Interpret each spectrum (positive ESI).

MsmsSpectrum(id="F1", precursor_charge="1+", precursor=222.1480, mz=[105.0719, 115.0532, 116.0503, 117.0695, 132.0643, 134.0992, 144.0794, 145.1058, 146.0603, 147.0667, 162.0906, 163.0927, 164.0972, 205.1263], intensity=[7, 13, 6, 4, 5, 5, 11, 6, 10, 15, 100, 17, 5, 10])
Composition C13H20NO2+; not identified further. tR 2.8 min.
Annotated peaks: m/z 162.0906 C10H12NO+ (loss of C3H8O); m/z 147.0667 C9H9NO+•; m/z 144.0794 C10H10N+ (loss of C3H10O2); m/z 117.0695 C9H9+; m/z 115.0532 C9H7+

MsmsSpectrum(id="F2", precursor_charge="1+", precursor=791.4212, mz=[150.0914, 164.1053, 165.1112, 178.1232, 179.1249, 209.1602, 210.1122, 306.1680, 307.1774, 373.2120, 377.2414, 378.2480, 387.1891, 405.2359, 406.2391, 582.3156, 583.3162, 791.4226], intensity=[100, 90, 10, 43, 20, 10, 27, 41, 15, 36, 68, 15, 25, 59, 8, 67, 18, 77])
C43H59N4O10+; most likely C43H58N4O10 as [M+H]+. No structure assigned. tR 3.1 min.
Annotated peaks: m/z 791.4226 precursor; m/z 582.3156 C32H44N3O7+; m/z 405.2359 C22H33N2O5+; m/z 387.1891 C21H27N2O5+; m/z 378.2480 C18H36NO7+; m/z 377.2414 C21H33N2O4+; m/z 373.2120 C21H29N2O4+; m/z 307.1774 C17H25NO4+•; m/z 306.1680 C17H24NO4+; m/z 210.1122 C11H16NO3+; m/z 209.1602 C7H21N4O3+; m/z 164.1053 C8H12N4+•; m/z 150.0914 C9H12NO+

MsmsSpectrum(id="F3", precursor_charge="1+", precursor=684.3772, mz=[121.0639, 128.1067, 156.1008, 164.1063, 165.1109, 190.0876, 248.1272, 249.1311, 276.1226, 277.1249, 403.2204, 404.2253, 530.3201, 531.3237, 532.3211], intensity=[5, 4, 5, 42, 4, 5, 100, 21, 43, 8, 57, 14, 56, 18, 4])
C36H54N5O6S+; most likely C36H53N5O6S as [M+H]+. No structure assigned. tR 4.2 min.
Annotated peaks: m/z 248.1272 C14H18NO3+; m/z 164.1063 C10H14NO+; m/z 156.1008 C8H14NO2+; m/z 121.0639 C8H9O+

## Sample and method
Source: Alcyonacea (coral)
MS platform: maXis 4G
Preparation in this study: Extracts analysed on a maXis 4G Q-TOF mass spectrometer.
Material: coral extract
Method: maXis 4G, LC-MS/MS
Data set: SIO coral
